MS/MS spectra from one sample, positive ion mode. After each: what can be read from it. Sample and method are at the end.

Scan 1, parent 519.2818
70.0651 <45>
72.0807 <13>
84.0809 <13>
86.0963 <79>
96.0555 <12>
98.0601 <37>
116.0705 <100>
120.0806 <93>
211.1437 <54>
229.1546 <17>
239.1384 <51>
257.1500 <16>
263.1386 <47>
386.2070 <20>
Likely formula C26H38N4O7 ([M+H]+, ion C26H39N4O7+). Observed at 255 s.

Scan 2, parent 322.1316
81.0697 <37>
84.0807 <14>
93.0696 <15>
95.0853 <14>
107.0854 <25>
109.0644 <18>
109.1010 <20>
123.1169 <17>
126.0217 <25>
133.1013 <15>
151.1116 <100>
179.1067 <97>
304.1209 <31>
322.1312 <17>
Ion formula probably C13H24NO6S+. Observed at 256 s.

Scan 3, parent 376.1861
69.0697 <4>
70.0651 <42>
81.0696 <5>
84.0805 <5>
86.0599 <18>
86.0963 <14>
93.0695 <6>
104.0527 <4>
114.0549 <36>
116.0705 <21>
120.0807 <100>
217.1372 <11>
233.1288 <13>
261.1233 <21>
Likely formula C19H25N3O5 ([M+H]+, ion C19H26N3O5+). Observed at 256 s.
Ranked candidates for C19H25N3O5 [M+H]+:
  CC(=O)NC(C)C(=O)NC(Cc1ccccc1)C(=O)N1CCCC1C(=O)O (in silico): 0.20
  none of these: 0.80

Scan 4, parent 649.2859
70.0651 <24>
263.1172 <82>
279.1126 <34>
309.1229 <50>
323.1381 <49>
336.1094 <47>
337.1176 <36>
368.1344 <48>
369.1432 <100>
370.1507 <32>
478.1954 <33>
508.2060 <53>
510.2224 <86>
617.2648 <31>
Composition C34H41N4O9+; not identified further. Another ion of the same compound would help confirm this. Observed at 260 s.

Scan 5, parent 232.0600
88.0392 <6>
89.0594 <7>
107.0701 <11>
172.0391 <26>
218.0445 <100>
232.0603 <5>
Likely formula C12H9NO4 ([M+H]+, ion C12H10NO4+). Observed at 290 s.
Ranked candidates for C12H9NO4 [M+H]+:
  2-methoxycarbonylquinoline-4-carboxylic acid, COC(=O)c1cc(C(=O)O)c2ccccc2n1: 0.38
  8-methoxycarbonylquinoline-4-carboxylic acid, COC(=O)c1cccc2c(C(=O)O)ccnc12: 0.07
  methyl 4,5-dioxo-1-phenylpyrrole-3-carboxylate, COC(=O)C1=CN(c2ccccc2)C(=O)C1=O: 0.03
  none of these: 0.52

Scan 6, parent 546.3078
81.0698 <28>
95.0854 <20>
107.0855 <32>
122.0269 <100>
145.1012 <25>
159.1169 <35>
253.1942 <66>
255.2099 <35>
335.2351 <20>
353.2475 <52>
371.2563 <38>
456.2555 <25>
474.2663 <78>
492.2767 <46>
Composition C27H48NO8S+; not identified further. Another ion of the same compound would help confirm this. Observed at 315 s.

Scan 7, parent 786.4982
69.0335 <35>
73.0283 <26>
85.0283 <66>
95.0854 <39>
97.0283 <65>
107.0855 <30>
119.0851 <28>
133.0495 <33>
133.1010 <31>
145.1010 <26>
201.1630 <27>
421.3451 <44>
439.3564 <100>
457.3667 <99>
Likely formula C41H68O13 ([M+NH4]+, ion C41H72NO13+). Observed at 339 s.

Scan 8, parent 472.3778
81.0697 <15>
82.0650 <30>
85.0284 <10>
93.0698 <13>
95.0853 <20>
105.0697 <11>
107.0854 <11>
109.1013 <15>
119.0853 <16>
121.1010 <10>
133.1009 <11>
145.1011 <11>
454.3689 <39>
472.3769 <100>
Composition C30H50NO3+; not identified further. Observed at 408 s.

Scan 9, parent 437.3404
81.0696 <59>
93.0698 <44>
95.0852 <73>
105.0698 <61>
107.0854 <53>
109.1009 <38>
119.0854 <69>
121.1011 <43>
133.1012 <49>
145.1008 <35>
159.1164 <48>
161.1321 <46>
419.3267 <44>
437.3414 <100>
Precursor ion composition C30H45O2+; no structure assigned. Observed at 408 s.

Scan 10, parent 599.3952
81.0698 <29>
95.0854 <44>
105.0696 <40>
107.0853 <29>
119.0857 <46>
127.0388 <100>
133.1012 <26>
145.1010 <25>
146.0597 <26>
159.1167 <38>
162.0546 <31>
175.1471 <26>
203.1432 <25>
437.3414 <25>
C36H55O7+ fits the precursor and fragments; [M+H]+ of C36H54O7. Structure not assigned. Observed at 437 s.

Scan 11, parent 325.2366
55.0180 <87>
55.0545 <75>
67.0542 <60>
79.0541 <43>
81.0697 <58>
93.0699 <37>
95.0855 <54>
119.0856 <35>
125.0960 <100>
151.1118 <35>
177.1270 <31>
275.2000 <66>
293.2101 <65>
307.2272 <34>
Level 3: related to FA 18:3;O, with +CH2O (+30.0106 Da). That gives C19H32O4 ([M+H]+). The link is tentative. Observed at 471 s.

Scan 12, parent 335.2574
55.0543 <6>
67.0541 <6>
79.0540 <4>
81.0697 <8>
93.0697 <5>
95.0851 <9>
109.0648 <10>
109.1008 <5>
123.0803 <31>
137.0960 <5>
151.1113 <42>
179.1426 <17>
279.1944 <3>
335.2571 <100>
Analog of FA 18:3 methyl ester; mass difference +42.0106, +C2H2O. Ion C21H35O3+, neutral C21H34O3. The scaffold is a hypothesis. Observed at 487 s.

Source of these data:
Species: Mus musculus
Instrument: Q Exactive
Preparation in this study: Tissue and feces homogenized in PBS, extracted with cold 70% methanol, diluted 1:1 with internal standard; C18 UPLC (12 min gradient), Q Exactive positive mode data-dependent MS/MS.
Material: feces
Extract: 70% methanol
Genotype: Baat knockout
Data set: BAAT knockout mouse metabolome
Keywords: Mouse, bile acid, BAAT
